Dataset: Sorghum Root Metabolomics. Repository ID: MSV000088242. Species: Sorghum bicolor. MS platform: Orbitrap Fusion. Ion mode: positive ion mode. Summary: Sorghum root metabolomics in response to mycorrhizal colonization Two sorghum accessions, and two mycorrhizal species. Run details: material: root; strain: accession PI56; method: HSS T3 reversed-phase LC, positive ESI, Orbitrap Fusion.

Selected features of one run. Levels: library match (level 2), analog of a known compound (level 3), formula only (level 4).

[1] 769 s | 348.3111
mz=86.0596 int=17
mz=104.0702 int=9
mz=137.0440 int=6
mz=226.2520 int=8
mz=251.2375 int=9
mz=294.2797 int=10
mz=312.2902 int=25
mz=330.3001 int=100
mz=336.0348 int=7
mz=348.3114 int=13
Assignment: Likely formula C19H41NO4 ([M+H]+, ion C19H42NO4+). Estimated probability 0.96.
Fragment ions: 348.3114 C19H42NO4+ precursor | 330.3001 C19H40NO3+ | 226.2520 C15H32N+ | 104.0702 C4H10NO2+ | 86.0596 C4H8NO+

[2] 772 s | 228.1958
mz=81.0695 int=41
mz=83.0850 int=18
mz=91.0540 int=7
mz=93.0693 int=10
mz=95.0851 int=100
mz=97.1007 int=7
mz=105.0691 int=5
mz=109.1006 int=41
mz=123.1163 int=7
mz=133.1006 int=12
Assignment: The ion is C13H26NO2+. Estimated probability 1.00.
Fragment ions: 133.1006 C10H13+ | 123.1163 C9H15+ | 109.1006 C8H13+ | 105.0691 C8H9+ | 97.1007 C7H13+ | 95.0851 C7H11+ | 93.0693 C7H9+ | 91.0540 C7H7+ | 83.0850 C6H11+ | 81.0695 C6H9+

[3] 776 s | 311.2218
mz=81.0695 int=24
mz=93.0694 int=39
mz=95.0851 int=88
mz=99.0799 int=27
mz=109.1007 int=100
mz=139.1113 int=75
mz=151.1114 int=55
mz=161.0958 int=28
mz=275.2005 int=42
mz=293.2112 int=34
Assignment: The ion is C18H31O4+. Estimated probability 1.00.
Fragment ions: 293.2112 C18H29O3+ | 275.2005 C18H27O2+ | 161.0958 C11H13O+ | 151.1114 C10H15O+ | 139.1113 C9H15O+ | 109.1007 C8H13+ | 99.0799 C6H11O+ | 95.0851 C7H11+ | 93.0694 C7H9+ | 81.0695 C6H9+

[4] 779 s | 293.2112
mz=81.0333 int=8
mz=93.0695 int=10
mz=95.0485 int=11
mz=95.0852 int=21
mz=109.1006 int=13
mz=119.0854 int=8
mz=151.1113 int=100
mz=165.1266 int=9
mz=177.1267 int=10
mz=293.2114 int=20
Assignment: The ion is C18H29O3+. Estimated probability 1.00.
Fragment ions: 293.2114 C18H29O3+ precursor | 177.1267 C12H17O+ | 165.1266 C11H17O+ | 151.1113 C10H15O+ | 119.0854 C9H11+ | 109.1006 C8H13+ | 95.0852 C7H11+ | 95.0485 C6H7O+ | 93.0695 C7H9+ | 81.0333 C5H5O+

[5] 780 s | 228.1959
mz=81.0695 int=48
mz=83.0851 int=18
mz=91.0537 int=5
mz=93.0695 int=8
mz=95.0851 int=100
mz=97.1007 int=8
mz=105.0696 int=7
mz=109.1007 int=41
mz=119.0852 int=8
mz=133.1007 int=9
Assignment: The ion is C13H26NO2+. Estimated probability 1.00.
Fragment ions: 133.1007 C10H13+ | 119.0852 C9H11+ | 109.1007 C8H13+ | 105.0696 C8H9+ | 97.1007 C7H13+ | 95.0851 C7H11+ | 93.0695 C7H9+ | 91.0537 C7H7+ | 83.0851 C6H11+ | 81.0695 C6H9+

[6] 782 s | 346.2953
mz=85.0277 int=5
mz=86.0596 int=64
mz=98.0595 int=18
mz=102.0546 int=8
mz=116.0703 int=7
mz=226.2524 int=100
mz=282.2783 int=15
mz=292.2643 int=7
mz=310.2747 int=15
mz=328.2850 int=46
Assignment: Likely formula C19H39NO4 ([M+H]+, ion C19H40NO4+). Estimated probability 0.96.
Fragment ions: 282.2783 C18H36NO+ | 226.2524 C15H32N+ | 116.0703 C5H10NO2+ | 102.0546 C4H8NO2+ | 98.0595 C5H8NO+ | 86.0596 C4H8NO+ | 85.0277 C4H5O2+
Ranked candidates for C19H39NO4 [M+H]+: CCCCCCCCCCCCCC(O)C1NC(CO)C(O)C1O: 0.41 | 2-(hydroxymethyl)-1-tridecylpiperidine-3,4,5-triol, CCCCCCCCCCCCCN1CC(O)C(O)C(O)C1CO: 0.05 | batzellaside C, CCCCCCCCCCCC(O)CC1CC(O)C(O)C(CO)N1: 0.04 | CCCCCCCCCCCCC(O)C1C(O)C(O)C(CO)N1C (in silico): 0.03 | other: 0.47

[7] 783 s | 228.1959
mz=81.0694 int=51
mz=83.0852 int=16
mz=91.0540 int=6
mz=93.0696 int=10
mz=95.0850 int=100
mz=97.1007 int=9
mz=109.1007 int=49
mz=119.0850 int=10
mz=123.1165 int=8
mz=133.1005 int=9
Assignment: The ion is C13H26NO2+. Estimated probability 1.00.
Fragment ions: 133.1005 C10H13+ | 123.1165 C9H15+ | 119.0850 C9H11+ | 109.1007 C8H13+ | 97.1007 C7H13+ | 95.0850 C7H11+ | 93.0696 C7H9+ | 91.0540 C7H7+ | 83.0852 C6H11+ | 81.0694 C6H9+

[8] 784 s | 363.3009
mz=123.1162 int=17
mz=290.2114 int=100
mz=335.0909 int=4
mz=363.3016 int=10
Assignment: The ion is C22H39N2O2+. Estimated probability 0.98.
Fragment ions: 363.3016 C22H39N2O2+ precursor | 290.2114 C18H28NO2+ | 123.1162 C9H15+

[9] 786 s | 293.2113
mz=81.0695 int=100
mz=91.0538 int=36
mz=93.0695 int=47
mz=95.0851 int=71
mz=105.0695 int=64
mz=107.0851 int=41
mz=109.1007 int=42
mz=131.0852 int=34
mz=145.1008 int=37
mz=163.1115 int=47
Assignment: Likely formula C18H28O3 ([M+H]+, ion C18H29O3+). Estimated probability 0.83.
Fragment ions: 163.1115 C11H15O+ | 145.1008 C11H13+ | 131.0852 C10H11+ | 109.1007 C8H13+ | 107.0851 C8H11+ | 105.0695 C8H9+ | 95.0851 C7H11+ | 93.0695 C7H9+ | 91.0538 C7H7+ | 81.0695 C6H9+

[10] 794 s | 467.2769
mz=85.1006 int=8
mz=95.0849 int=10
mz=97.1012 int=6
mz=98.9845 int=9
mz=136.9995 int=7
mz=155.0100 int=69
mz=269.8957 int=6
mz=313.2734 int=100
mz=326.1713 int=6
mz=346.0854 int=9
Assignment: The ion is C22H44O8P+. Likely class: Glycerophospholipids. Estimated probability 0.95.
Fragment ions: 313.2734 C19H37O3+ | 155.0100 C3H8O5P+ | 136.9995 C3H6O4P+ | 98.9845 H4O4P+ | 97.1012 C7H13+ | 95.0849 C7H11+ | 85.1006 C6H13+

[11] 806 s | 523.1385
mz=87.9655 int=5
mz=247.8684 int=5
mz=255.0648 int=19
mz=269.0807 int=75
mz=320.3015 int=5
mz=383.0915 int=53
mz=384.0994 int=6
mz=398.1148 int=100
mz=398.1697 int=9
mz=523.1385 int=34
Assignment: Not annotated.

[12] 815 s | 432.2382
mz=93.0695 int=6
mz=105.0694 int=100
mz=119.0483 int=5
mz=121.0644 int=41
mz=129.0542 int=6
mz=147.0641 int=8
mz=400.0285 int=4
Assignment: Likely formula C24H30O6 ([M+NH4]+, ion C24H34NO6+). Estimated probability 0.98.
Fragment ions: 147.0641 C6H11O4+ | 129.0542 C6H9O3+ | 121.0644 C8H9O+ | 119.0483 C8H7O+ | 105.0694 C8H9+ | 93.0695 C7H9+

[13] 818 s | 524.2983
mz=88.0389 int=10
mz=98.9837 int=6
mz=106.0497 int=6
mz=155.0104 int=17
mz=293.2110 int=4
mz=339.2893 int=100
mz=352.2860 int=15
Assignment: The ion is C24H47NO9P+. Likely class: Glycerophospholipids. Estimated probability 1.00.
Fragment ions: 339.2893 C21H39O3+ | 293.2110 C18H29O3+ | 155.0104 C3H8O5P+ | 106.0497 C3H8NO3+ | 98.9837 H4O4P+ | 88.0389 C3H6NO2+

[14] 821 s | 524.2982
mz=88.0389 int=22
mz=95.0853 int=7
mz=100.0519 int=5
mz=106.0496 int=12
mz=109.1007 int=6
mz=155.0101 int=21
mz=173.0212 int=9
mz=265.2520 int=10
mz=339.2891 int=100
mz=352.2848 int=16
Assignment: Level 3: C24H46NO9P | [M+H]+ | LPS 18:1 or isomer. Double-bond position and branching are not determined.
Fragment ions: 339.2891 C21H39O3+ | 265.2520 C18H33O+ | 173.0212 C3H10O6P+ | 155.0101 C3H8O5P+ | 109.1007 C8H13+ | 106.0496 C3H8NO3+ | 88.0389 C3H6NO2+

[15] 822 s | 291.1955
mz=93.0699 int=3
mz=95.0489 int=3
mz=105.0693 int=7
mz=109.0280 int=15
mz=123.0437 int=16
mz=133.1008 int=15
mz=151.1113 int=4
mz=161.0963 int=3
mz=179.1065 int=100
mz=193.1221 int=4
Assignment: The ion is C18H27O3+. Estimated probability 1.00.
Fragment ions: 179.1065 C11H15O2+ | 151.1113 C10H15O+ | 133.1008 C10H13+ | 123.0437 C7H7O2+ | 109.0280 C6H5O2+ | 105.0693 C8H9+

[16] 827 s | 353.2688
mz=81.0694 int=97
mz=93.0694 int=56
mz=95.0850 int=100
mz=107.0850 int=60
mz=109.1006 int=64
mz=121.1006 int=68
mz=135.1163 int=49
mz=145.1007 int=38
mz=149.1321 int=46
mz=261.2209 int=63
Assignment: Lipid MG 18:3 (C21H36O4, [M+H]+); chains and positions are not fixed. Estimated probability 0.92.
Fragment ions: 261.2209 C18H29O+ | 149.1321 C11H17+ | 145.1007 C11H13+ | 135.1163 C10H15+ | 121.1006 C9H13+ | 109.1006 C8H13+ | 107.0850 C8H11+ | 95.0850 C7H11+ | 93.0694 C7H9+ | 81.0694 C6H9+

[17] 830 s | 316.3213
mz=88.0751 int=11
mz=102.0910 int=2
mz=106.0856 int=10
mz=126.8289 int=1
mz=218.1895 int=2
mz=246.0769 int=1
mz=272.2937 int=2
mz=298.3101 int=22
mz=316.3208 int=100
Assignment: The ion is C19H42NO2+. Estimated probability 1.00.
Fragment ions: 316.3208 C19H42NO2+ precursor | 298.3101 C19H40NO+ | 272.2937 C17H38NO+

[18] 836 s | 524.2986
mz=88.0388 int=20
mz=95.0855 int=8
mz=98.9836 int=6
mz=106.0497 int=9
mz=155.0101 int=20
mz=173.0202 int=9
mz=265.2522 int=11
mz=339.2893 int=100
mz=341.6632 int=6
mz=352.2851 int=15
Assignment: C24H46NO9P, [M+H]+: LPS 18:1 or an isomer (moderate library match). Belongs to lysophosphatidylserine.
Fragment ions: 339.2893 C21H39O3+ | 265.2522 C18H33O+ | 173.0202 C3H10O6P+ | 155.0101 C3H8O5P+ | 106.0497 C3H8NO3+ | 98.9836 H4O4P+ | 88.0388 C3H6NO2+

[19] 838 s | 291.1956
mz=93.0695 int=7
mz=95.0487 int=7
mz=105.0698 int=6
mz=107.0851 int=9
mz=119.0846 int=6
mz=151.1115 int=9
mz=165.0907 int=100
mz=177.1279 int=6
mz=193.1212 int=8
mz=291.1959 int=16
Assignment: The ion is C18H27O3+. Estimated probability 1.00.
Fragment ions: 291.1959 C18H27O3+ precursor | 193.1212 C12H17O2+ | 165.0907 C10H13O2+ | 151.1115 C10H15O+ | 119.0846 C9H11+ | 107.0851 C8H11+ | 105.0698 C8H9+ | 95.0487 C6H7O+ | 93.0695 C7H9+

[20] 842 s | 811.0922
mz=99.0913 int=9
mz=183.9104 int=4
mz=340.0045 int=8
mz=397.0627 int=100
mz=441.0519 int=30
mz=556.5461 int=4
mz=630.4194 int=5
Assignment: No confident match or formula.

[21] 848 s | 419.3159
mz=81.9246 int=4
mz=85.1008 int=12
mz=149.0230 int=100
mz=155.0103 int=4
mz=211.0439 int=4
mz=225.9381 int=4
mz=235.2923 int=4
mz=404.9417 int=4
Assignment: Likely formula C26H42O4 ([M+H]+, ion C26H43O4+). Likely class: Benzene and substituted derivatives. Estimated probability 0.95.
Fragment ions: 149.0230 C8H5O3+ | 85.1008 C6H13+
Ranked candidates for C26H42O4 [M+H]+: Diisononyl phthalate, CC(C)CCCCCCOC(=O)c1ccccc1C(=O)OCCCCCCC(C)C: 0.30 | Octyl decyl phthalate, CCCCCCCCCCOC(=O)c1ccccc1C(=O)OCCCCCCCC: 0.05 | Dinonyl phthalate, CCCCCCCCCOC(=O)c1ccccc1C(=O)OCCCCCCCCC: 0.05 | other: 0.60

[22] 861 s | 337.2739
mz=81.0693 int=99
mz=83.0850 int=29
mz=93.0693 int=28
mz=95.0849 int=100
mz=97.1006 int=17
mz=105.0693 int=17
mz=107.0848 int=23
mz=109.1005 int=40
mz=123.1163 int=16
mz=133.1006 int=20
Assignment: The ion is C21H37O3+. Estimated probability 1.00.
Fragment ions: 133.1006 C10H13+ | 123.1163 C9H15+ | 109.1005 C8H13+ | 107.0848 C8H11+ | 105.0693 C8H9+ | 97.1006 C7H13+ | 95.0849 C7H11+ | 93.0693 C7H9+ | 83.0850 C6H11+ | 81.0693 C6H9+

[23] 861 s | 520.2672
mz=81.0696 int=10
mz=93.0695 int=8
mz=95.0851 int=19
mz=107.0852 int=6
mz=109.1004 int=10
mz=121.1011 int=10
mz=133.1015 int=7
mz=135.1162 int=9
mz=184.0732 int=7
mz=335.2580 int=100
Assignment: The ion is C24H43NO9P+. Likely class: Glycerophospholipids. Estimated probability 0.99.
Fragment ions: 335.2580 C21H35O3+ | 184.0732 C5H15NO4P+ | 135.1162 C10H15+ | 133.1015 C10H13+ | 121.1011 C9H13+ | 109.1004 C8H13+ | 107.0852 C8H11+ | 95.0851 C7H11+ | 93.0695 C7H9+ | 81.0696 C6H9+

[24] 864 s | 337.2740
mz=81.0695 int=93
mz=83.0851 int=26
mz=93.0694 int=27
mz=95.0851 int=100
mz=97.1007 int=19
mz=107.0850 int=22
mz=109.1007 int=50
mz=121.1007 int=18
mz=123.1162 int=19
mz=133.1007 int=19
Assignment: The ion is C21H37O3+. Estimated probability 1.00.
Fragment ions: 133.1007 C10H13+ | 123.1162 C9H15+ | 121.1007 C9H13+ | 109.1007 C8H13+ | 107.0850 C8H11+ | 97.1007 C7H13+ | 95.0851 C7H11+ | 93.0694 C7H9+ | 83.0851 C6H11+ | 81.0695 C6H9+

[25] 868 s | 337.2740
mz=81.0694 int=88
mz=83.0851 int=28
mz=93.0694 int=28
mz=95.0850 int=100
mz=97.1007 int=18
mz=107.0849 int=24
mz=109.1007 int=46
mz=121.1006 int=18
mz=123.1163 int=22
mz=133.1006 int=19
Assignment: The ion is C21H37O3+. Estimated probability 1.00.
Fragment ions: 133.1006 C10H13+ | 123.1163 C9H15+ | 121.1006 C9H13+ | 109.1007 C8H13+ | 107.0849 C8H11+ | 97.1007 C7H13+ | 95.0850 C7H11+ | 93.0694 C7H9+ | 83.0851 C6H11+ | 81.0694 C6H9+

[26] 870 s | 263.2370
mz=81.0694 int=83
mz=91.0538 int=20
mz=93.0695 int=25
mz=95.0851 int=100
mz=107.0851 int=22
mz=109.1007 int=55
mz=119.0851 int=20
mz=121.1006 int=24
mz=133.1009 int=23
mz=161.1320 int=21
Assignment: The ion is C18H31O+. Likely class: Fatty Acyls. Estimated probability 1.00.
Fragment ions: 161.1320 C12H17+ | 133.1009 C10H13+ | 121.1006 C9H13+ | 119.0851 C9H11+ | 109.1007 C8H13+ | 107.0851 C8H11+ | 95.0851 C7H11+ | 93.0695 C7H9+ | 91.0538 C7H7+ | 81.0694 C6H9+

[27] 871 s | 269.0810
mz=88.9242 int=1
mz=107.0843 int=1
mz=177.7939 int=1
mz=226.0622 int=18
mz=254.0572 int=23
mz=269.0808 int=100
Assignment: Likely formula C16H12O4 ([M+H]+, ion C16H13O4+). Likely class: Flavonoids. Estimated probability 0.92.
Fragment ions: 269.0808 C16H13O4+ precursor | 254.0572 C15H10O4+• | 226.0622 C14H10O3+•
Ranked candidates for C16H12O4 [M+H]+: Tectochrysin, COc1cc(O)c2c(=O)cc(-c3ccccc3)oc2c1: 0.20 | Trigraecum, COc1cc2c(=O)cc(-c3ccccc3)oc2cc1O: 0.04 | other: 0.76

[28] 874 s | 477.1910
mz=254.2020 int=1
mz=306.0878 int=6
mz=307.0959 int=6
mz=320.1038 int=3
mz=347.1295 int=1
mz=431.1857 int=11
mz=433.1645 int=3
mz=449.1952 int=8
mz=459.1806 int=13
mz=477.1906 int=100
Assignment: Unknown.

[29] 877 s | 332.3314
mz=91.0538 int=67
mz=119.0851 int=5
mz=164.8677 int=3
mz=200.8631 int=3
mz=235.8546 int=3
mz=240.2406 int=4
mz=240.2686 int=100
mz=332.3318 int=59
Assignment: The ion is C23H42N+. Likely class: Benzene and substituted derivatives. Estimated probability 1.00.
Fragment ions: 332.3318 C23H42N+ precursor | 240.2686 C16H34N+ | 119.0851 C9H11+ | 91.0538 C7H7+

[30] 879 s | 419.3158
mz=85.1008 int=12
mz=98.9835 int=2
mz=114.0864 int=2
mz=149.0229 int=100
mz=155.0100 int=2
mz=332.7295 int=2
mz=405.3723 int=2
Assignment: Likely formula C26H42O4 ([M+H]+, ion C26H43O4+). Estimated probability 0.95.
Fragment ions: 149.0229 C8H5O3+ | 85.1008 C6H13+
Ranked candidates for C26H42O4 [M+H]+: Diisononyl phthalate, CC(C)CCCCCCOC(=O)c1ccccc1C(=O)OCCCCCCC(C)C: 0.30 | Octyl decyl phthalate, CCCCCCCCCCOC(=O)c1ccccc1C(=O)OCCCCCCCC: 0.06 | Dinonyl phthalate, CCCCCCCCCOC(=O)c1ccccc1C(=O)OCCCCCCCCC: 0.05 | other: 0.59

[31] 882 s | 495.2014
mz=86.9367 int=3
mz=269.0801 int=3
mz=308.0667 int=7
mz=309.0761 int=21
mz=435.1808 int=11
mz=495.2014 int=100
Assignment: Unknown.

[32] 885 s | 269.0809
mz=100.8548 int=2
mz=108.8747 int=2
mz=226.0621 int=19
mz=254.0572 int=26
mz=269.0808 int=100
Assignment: Likely formula C16H12O4 ([M+H]+, ion C16H13O4+). Estimated probability 0.93.
Fragment ions: 269.0808 C16H13O4+ precursor | 254.0572 C15H10O4+• | 226.0621 C14H10O3+•
Ranked candidates for C16H12O4 [M+H]+: Tectochrysin, COc1cc(O)c2c(=O)cc(-c3ccccc3)oc2c1: 0.27 | Trigraecum, COc1cc2c(=O)cc(-c3ccccc3)oc2cc1O: 0.04 | other: 0.69

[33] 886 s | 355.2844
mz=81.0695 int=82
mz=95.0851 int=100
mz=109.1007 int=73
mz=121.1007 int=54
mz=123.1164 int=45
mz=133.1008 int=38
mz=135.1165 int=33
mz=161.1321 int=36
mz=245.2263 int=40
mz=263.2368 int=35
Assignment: The ion is C21H39O4+. Estimated probability 1.00.
Fragment ions: 263.2368 C18H31O+ | 245.2263 C18H29+ | 161.1321 C12H17+ | 135.1165 C10H15+ | 133.1008 C10H13+ | 123.1164 C9H15+ | 121.1007 C9H13+ | 109.1007 C8H13+ | 95.0851 C7H11+ | 81.0695 C6H9+

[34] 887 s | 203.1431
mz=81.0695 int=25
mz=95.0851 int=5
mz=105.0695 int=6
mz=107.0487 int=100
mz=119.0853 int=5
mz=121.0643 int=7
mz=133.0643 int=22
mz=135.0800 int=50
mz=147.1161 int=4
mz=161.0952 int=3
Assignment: The ion is C14H19O+. Estimated probability 1.00.
Fragment ions: 135.0800 C9H11O+ | 133.0643 C9H9O+ | 121.0643 C8H9O+ | 119.0853 C9H11+ | 107.0487 C7H7O+ | 105.0695 C8H9+ | 95.0851 C7H11+ | 81.0695 C6H9+

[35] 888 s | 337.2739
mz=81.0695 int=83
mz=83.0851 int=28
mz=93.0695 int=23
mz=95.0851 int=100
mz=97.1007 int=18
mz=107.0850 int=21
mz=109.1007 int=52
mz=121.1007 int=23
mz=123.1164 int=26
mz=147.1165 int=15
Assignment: The ion is C21H37O3+. Estimated probability 1.00.
Fragment ions: 147.1165 C11H15+ | 123.1164 C9H15+ | 121.1007 C9H13+ | 109.1007 C8H13+ | 107.0850 C8H11+ | 97.1007 C7H13+ | 95.0851 C7H11+ | 93.0695 C7H9+ | 83.0851 C6H11+ | 81.0695 C6H9+

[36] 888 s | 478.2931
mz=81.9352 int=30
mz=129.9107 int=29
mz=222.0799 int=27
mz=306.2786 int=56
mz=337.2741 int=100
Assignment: [M+H]+ of LPE 18:2, C23H44NO7P (rule-based lipid annotation).
Fragment ions: 306.2786 C20H36NO+

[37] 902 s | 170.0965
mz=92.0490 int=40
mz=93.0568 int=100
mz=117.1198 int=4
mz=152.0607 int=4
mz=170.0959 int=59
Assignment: The ion is C12H12N+. Likely class: Benzene and substituted derivatives. Estimated probability 1.00.
Fragment ions: 170.0959 C12H12N+ precursor | 93.0568 C6H7N+• | 92.0490 C6H6N+

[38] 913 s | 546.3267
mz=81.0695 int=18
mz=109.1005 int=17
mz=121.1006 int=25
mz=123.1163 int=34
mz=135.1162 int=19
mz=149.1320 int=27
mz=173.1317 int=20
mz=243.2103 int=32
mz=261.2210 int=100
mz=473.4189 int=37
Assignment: Likely formula C27H44O10 ([M+NH4]+, ion C27H48NO10+). Likely class: Fatty Acyls. Estimated probability 0.96.
Fragment ions: 261.2210 C18H29O+ | 243.2103 C18H27+ | 173.1317 C13H17+ | 149.1320 C11H17+ | 135.1162 C10H15+ | 123.1163 C9H15+ | 121.1006 C9H13+ | 109.1005 C8H13+ | 81.0695 C6H9+
